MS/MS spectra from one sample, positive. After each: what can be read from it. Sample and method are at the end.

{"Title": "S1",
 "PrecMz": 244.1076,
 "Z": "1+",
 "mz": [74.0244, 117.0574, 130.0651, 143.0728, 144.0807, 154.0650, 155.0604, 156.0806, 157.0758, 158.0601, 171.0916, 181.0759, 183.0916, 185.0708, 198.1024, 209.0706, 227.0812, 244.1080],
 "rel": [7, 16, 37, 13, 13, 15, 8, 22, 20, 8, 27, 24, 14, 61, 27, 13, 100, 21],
 "assignment": ["C2H4NO2+", "C8H7N+•", "C9H8N+", "C10H9N+•", "C10H10N+", "C11H8N+ loss of C2H6N2O2", "C10H7N2+ loss of C3H7NO2", "C11H10N+ loss of C2H4N2O2", "C10H9N2+ loss of C3H5NO2", "C10H8NO+ loss of C3H6N2O", "C11H11N2+ loss of C2H3NO2", "C12H9N2+ loss of CH5NO2", "C12H11N2+ loss of CH3NO2", "C11H9N2O+ loss of C2H5NO", "C12H12N3+ loss of CH2O2", "C13H9N2O+ loss of H2O + NH3", "C13H11N2O2+ loss of NH3", "C13H14N3O2+ (precursor)"]}
ID: C13H14N3O2+; most likely C13H13N3O2 as [M+H]+. No structure assigned. Likely class: Indoles and derivatives. Estimated probability 0.99. CE 27.5.
Chance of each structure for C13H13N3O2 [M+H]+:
N#CCn1cc(CC(N)C(=O)O)c2ccccc21 (in silico), p=0.13
none of these, p=0.87

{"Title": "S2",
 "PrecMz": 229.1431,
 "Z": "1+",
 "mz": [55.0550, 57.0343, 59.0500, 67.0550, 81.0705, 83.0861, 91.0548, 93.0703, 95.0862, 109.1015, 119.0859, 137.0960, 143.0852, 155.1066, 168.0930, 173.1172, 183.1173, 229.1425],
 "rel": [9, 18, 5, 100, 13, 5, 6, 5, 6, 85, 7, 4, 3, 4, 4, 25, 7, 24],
 "assignment": ["C4H7+", "C3H5O+", "C3H7O+", "C5H7+", "C6H9+", "C6H11+", "C7H7+", "C7H9+", "C7H11+", "C8H13+", "C9H11+", "C9H13O+ loss of C3H8O3", "", "C9H15O2+ loss of C3H6O2", "", "C9H17O3+ loss of C3H4O", "", "C12H21O4+ (precursor)"]}
ID: C12H21O4+; most likely C12H20O4 as [M+H]+. No structure assigned. Estimated probability 0.95. CE 27.5.

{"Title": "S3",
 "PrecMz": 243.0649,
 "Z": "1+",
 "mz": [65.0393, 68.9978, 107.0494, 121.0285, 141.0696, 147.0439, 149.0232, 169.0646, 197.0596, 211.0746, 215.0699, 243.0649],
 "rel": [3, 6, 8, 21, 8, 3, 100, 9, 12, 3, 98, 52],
 "assignment": ["", "C3HO2+", "C7H7O+", "C7H5O2+", "C11H9+", "", "C8H5O3+ loss of C6H6O", "C12H9O+ loss of C2H2O3", "C13H9O2+ loss of CH2O2", "", "C13H11O3+ loss of CO", "C14H11O4+ (precursor)"]}
ID: C14H11O4+; most likely C14H10O4 as [M+H]+. No structure assigned. Estimated probability 0.85. CE 27.5.
Chance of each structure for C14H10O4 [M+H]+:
6-hydroxy-3-(4-hydroxyphenyl)-3H-1-benzofuran-2-one, O=C1Oc2cc(O)ccc2C1c1ccc(O)cc1, p=0.22
none of these, p=0.78

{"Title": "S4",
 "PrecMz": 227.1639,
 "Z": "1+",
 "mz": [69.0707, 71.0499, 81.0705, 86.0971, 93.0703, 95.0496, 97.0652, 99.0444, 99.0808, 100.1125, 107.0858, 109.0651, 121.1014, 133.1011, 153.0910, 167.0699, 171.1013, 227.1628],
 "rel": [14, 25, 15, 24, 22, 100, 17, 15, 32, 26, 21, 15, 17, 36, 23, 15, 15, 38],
 "assignment": ["C5H9+", "C4H7O+", "C6H9+", "", "C7H9+", "C6H7O+", "C6H9O+", "C5H7O2+", "C6H11O+", "", "C8H11+", "C7H9O+", "C9H13+", "C10H13+ loss of C3H10O3", "C9H13O2+ loss of C4H10O", "", "C9H15O3+ loss of C4H8", "C13H23O3+ (precursor)"]}
ID: Formula only (level 4): ion C13H23O3+; adduct uncertain. CE 27.5.

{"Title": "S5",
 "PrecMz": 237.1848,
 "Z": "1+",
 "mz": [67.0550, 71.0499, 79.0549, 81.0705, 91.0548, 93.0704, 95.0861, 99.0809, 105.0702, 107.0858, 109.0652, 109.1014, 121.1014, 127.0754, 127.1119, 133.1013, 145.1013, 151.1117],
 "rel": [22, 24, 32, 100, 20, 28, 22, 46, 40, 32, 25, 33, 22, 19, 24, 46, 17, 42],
 "assignment": ["C5H7+", "C4H7O+", "C6H7+", "C6H9+", "C7H7+", "C7H9+", "C7H11+", "C6H11O+", "C8H9+", "C8H11+", "C7H9O+", "C8H13+", "C9H13+", "C7H11O2+", "C8H15O+", "C10H13+", "", "C10H15O+ loss of C5H10O"]}
ID: Composition C15H25O2+; not identified further. Estimated probability 1.00. CE 27.5.

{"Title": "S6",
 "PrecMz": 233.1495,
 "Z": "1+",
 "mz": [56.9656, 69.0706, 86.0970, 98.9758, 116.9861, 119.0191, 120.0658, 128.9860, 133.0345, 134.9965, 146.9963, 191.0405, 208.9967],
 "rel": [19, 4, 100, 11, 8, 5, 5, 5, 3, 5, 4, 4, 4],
 "assignment": ["", "", "C5H12N+", "", "", "", "C4H10NO3+", "", "", "", "", "", ""]}
ID: C10H21N2O4+; most likely C10H20N2O4 as [M+H]+. No structure assigned. Likely class: Carboxylic acids and derivatives. Estimated probability 0.95. CE 27.5.
Chance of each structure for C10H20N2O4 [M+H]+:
Ile-Thr, CCC(C)C(N)C(=O)NC(C(=O)O)C(C)O, p=0.22
CCC(C)C(N)C(=O)NC(CCO)C(=O)O (in silico), p=0.03
none of these, p=0.75

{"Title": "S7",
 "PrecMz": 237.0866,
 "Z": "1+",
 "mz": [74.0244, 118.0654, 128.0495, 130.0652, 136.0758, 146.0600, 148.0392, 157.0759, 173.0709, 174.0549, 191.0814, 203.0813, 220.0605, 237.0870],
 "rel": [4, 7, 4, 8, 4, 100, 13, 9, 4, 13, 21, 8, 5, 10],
 "assignment": ["", "C8H8N+", "", "C9H8N+", "", "C9H8NO+ loss of C2H5NO3", "C8H6NO2+ loss of C3H7NO2", "C10H9N2+ loss of CH4O4", "C10H9N2O+ loss of CH2O2 + H2O", "C10H8NO2+ loss of CH5NO2", "C10H11N2O2+ loss of CH2O2", "", "C11H10NO4+ loss of NH3", "C11H13N2O4+ (precursor)"]}
ID: C11H13N2O4+; most likely C11H12N2O4 as [M+H]+. No structure assigned. Estimated probability 0.95. CE 27.5.
Chance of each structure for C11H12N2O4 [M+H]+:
O=C(O)C1CC2(OO)c3ccccc3NC2N1, p=0.22
NC(CC12OOC1Nc1ccccc12)C(=O)O, p=0.11
Formylkynurenine, NC(CC(=O)c1ccccc1NC=O)C(=O)O, p=0.08
O=C(O)C1CC2c3ccccc3N(O)C2(O)N1, p=0.07
2-amino-3-[(3S)-3-hydroperoxyindol-3-yl]propanoic acid, NC(CC1(OO)C=Nc2ccccc21)C(=O)O, p=0.06
none of these, p=0.46

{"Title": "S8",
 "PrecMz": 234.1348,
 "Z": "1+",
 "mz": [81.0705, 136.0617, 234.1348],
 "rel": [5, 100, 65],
 "assignment": ["C6H9+", "C5H6N5+ loss of C6H10O", "C11H16N5O+ (precursor)"]}
ID: C11H16N5O+; most likely C11H15N5O as [M+H]+. No structure assigned. Estimated probability 0.98. CE 27.5.
Chance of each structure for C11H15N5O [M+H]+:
9-(5-ethyloxolan-2-yl)purin-6-amine, CCC1CCC(n2cnc3c(N)ncnc32)O1, p=0.04
9-[(2R,4S,5R)-4,5-dimethyloxolan-2-yl]purin-6-amine, CC1CC(n2cnc3c(N)ncnc32)OC1C, p=0.04
9-[(5R)-3,5-dimethyloxolan-2-yl]purin-6-amine, CC1CC(C)C(n2cnc3c(N)ncnc32)O1, p=0.03
none of these, p=0.89

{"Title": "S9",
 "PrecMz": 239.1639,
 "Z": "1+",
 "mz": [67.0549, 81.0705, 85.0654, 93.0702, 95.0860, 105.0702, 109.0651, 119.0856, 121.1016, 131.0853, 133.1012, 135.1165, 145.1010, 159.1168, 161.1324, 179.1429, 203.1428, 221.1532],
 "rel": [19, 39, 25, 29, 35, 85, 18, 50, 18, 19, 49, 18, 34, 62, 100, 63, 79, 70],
 "assignment": ["C5H7+", "C6H9+", "C5H9O+", "C7H9+", "C7H11+", "C8H9+", "C7H9O+", "C9H11+", "C9H13+", "C10H11+", "C10H13+", "C10H15+", "C11H13+ loss of C3H10O3", "C12H15+ loss of C2H8O3", "C12H17+ loss of C2H6O3", "C12H19O+ loss of C2H4O2", "C14H19O+ loss of 2 H2O", "C14H21O2+ loss of H2O"]}
ID: C14H23O3+; most likely C14H22O3 as [M+H]+. No structure assigned. Estimated probability 0.81. CE 27.5.

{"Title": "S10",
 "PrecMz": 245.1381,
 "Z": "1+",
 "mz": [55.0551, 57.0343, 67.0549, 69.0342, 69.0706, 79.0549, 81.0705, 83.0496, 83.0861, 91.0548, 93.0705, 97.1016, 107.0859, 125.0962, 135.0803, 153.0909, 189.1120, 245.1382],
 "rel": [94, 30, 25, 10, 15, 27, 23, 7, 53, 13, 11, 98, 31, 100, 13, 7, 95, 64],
 "assignment": ["C4H7+", "C3H5O+", "C5H7+", "C4H5O+", "C5H9+", "C6H7+", "C6H9+", "C5H7O+", "C6H11+", "C7H7+", "C7H9+", "C7H13+", "C8H11+", "C8H13O+", "C9H11O+", "C9H13O2+ loss of C3H8O3", "C9H17O4+ loss of C3H4O", "C12H21O5+ (precursor)"]}
ID: Composition C12H21O5+; not identified further. Estimated probability 1.00. CE 27.5.

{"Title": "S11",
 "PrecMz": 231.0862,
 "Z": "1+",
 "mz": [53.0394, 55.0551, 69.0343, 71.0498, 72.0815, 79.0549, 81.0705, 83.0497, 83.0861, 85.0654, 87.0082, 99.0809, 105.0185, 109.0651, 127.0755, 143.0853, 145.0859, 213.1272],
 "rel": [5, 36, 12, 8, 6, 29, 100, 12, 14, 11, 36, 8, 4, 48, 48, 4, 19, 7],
 "assignment": ["C4H5+", "C4H7+", "C4H5O+", "C4H7O+", "", "C6H7+", "C6H9+", "C5H7O+", "C6H11+", "C5H9O+", "C3H3O3+", "C6H11O+", "C3H5O4+", "C7H9O+", "C7H11O2+", "", "C7H13O3+ loss of C3H2O3", ""]}
ID: Composition C10H15O6+; not identified further. Estimated probability 0.99. CE 27.5.

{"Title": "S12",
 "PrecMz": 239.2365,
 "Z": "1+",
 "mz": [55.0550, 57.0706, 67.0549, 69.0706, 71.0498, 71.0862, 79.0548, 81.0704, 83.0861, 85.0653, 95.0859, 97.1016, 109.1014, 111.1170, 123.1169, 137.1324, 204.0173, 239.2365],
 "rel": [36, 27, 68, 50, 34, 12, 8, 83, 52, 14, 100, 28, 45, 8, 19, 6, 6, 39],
 "assignment": ["C4H7+", "C4H9+", "C5H7+", "C5H9+", "C4H7O+", "C5H11+", "C6H7+", "C6H9+", "C6H11+", "C5H9O+", "C7H11+", "C7H13+", "C8H13+", "C8H15+", "C9H15+", "C10H17+", "", "C16H31O+ (precursor)"]}
ID: Composition C16H31O+; not identified further. Estimated probability 1.00. CE 27.5.

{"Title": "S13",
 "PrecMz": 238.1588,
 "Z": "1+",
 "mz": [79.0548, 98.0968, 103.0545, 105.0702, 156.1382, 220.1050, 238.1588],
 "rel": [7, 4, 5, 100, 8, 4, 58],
 "assignment": ["C6H7+", "", "C8H7+", "C8H9+", "", "", "C17H20N+ (precursor)"]}
ID: Composition C17H20N+; not identified further. Estimated probability 0.99. CE 27.5.

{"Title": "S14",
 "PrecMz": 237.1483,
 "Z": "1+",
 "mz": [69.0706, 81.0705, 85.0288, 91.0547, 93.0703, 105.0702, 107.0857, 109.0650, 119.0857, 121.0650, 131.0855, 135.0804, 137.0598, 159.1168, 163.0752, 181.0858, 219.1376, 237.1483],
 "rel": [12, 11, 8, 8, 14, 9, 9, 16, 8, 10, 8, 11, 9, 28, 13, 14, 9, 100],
 "assignment": ["C5H9+", "C6H9+", "", "C7H7+", "C7H9+", "C8H9+", "C8H11+", "C7H9O+", "C9H11+", "C8H9O+", "C10H11+", "C9H11O+", "C8H9O2+", "C12H15+ loss of C2H6O3", "C10H11O2+ loss of C4H10O", "C10H13O3+ loss of C4H8", "", "C14H21O3+ (precursor)"]}
ID: Level 3: related to the [M+H]+ ion of Jasmonic acid, CCC=CCC1C(=O)CCC1CC(=O)O, with +C2H2 (+26.0157 Da). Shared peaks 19, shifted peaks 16. Likely C14H20O3, observed as [M+H]+. The scaffold is a hypothesis. CE 27.5.

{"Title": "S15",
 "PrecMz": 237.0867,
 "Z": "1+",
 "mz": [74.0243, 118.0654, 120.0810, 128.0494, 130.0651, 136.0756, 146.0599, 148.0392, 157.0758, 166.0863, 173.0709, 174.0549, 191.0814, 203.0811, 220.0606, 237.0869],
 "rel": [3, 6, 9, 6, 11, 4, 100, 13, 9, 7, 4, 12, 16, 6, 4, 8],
 "assignment": ["", "C8H8N+", "C8H10N+", "C9H6N+", "C9H8N+", "C8H10NO+", "C9H8NO+ loss of C2H5NO3", "C8H6NO2+ loss of C3H7NO2", "C10H9N2+ loss of CH4O4", "C9H12NO2+ loss of C2HNO2", "", "C10H8NO2+ loss of CH5NO2", "C10H11N2O2+ loss of CH2O2", "", "", "C11H13N2O4+ (precursor)"]}
ID: C11H13N2O4+; most likely C11H12N2O4 as [M+H]+. No structure assigned. Estimated probability 0.94. CE 27.5.
Chance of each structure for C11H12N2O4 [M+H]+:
O=C(O)C1CC2(OO)c3ccccc3NC2N1, p=0.22
NC(CC12OOC1Nc1ccccc12)C(=O)O, p=0.11
Formylkynurenine, NC(CC(=O)c1ccccc1NC=O)C(=O)O, p=0.08
O=C(O)C1CC2c3ccccc3N(O)C2(O)N1, p=0.07
2-amino-3-[(3S)-3-hydroperoxyindol-3-yl]propanoic acid, NC(CC1(OO)C=Nc2ccccc21)C(=O)O, p=0.06
none of these, p=0.46

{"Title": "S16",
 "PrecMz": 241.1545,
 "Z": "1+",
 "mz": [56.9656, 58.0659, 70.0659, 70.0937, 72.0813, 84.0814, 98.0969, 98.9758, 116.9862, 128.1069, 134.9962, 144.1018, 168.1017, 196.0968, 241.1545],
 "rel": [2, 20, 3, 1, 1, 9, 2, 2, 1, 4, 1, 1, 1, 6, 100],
 "assignment": ["", "C3H8N+", "C4H8N+", "", "", "C5H10N+", "C6H12N+", "", "", "C7H14NO+", "", "C7H14NO2+ loss of C5H7NO", "C9H14NO2+ loss of C3H7NO", "C10H14NO3+ loss of C2H7N", "C12H21N2O3+ (precursor)"]}
ID: Composition C12H21N2O3+; not identified further. Likely class: Carboxylic acids and derivatives. Estimated probability 1.00. CE 27.5.
Chance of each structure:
N,N-dimethyl-prolyl-proline, C[N+]1(C)CCCC1C(=O)N1CCCC1C(=O)O as [M]+, p=0.30
CN(C)CCC=CC(=O)N1CCCC1C(=O)O as [M+H]+ (in silico), p=0.03
none of these, p=0.67

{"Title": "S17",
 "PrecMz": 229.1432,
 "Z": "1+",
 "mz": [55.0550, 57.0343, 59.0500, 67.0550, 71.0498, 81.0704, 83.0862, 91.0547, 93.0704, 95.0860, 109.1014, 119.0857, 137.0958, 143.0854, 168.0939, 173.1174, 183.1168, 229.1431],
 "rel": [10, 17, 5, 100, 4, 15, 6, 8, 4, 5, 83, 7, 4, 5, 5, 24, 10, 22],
 "assignment": ["C4H7+", "C3H5O+", "C3H7O+", "C5H7+", "C4H7O+", "C6H9+", "C6H11+", "C7H7+", "", "C7H11+", "C8H13+", "C9H11+", "C9H13O+ loss of C3H8O3", "C11H11+ loss of CH10O4", "", "C9H17O3+ loss of C3H4O", "", "C12H21O4+ (precursor)"]}
ID: C12H21O4+; most likely C12H20O4 as [M+H]+. No structure assigned. Estimated probability 0.93. CE 27.5.

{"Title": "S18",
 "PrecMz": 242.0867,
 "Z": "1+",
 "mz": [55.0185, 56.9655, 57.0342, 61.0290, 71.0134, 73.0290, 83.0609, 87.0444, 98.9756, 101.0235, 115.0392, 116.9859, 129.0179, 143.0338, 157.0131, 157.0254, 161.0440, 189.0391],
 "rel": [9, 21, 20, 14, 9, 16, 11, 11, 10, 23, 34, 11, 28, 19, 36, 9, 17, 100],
 "assignment": ["C3H3O+", "", "C3H5O+", "C2H5O2+", "C3H3O2+", "C3H5O2+", "", "C4H7O2+", "", "C4H5O3+", "C5H7O3+", "", "C5H5O4+", "C6H7O4+ loss of CH9NO4", "C6H5O5+ loss of CH11NO3", "", "C6H9O5+ loss of CH7NO3", "C7H9O6+ loss of 2 H2O + NH3"]}
ID: C7H16NO8+; most likely C7H12O8 as [M+NH4]+. No structure assigned. Estimated probability 0.97. CE 27.5.

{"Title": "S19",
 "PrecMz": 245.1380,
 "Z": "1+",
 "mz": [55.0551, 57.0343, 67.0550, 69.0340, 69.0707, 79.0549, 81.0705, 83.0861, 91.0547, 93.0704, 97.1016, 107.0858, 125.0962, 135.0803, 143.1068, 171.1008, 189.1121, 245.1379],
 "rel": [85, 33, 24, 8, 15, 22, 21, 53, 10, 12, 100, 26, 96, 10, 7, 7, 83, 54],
 "assignment": ["C4H7+", "C3H5O+", "C5H7+", "C4H5O+", "C5H9+", "C6H7+", "C6H9+", "C6H11+", "C7H7+", "C7H9+", "C7H13+", "C8H11+", "C8H13O+", "C9H11O+", "C8H15O2+", "C9H15O3+ loss of C3H6O2", "C9H17O4+ loss of C3H4O", "C12H21O5+ (precursor)"]}
ID: Composition C12H21O5+; not identified further. Estimated probability 1.00. CE 27.5.

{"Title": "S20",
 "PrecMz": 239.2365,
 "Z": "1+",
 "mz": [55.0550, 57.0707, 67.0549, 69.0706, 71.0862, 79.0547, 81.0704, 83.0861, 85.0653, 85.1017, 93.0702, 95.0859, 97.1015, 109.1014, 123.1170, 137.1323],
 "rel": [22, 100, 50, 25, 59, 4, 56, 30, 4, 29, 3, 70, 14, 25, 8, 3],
 "assignment": ["C4H7+", "C4H9+", "C5H7+", "C5H9+", "C5H11+", "C6H7+", "C6H9+", "C6H11+", "C5H9O+", "C6H13+", "", "C7H11+", "C7H13+", "C8H13+", "C9H15+", ""]}
ID: Composition C16H31O+; not identified further. Likely class: Fatty Acyls. Estimated probability 1.00. CE 27.5.

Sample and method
Species named by the depositors: Cyperus rotundus
MS platform: Q Exactive
Study: Reference metabolome of Cyperus rotundus, several tissues, redundant spectra removed
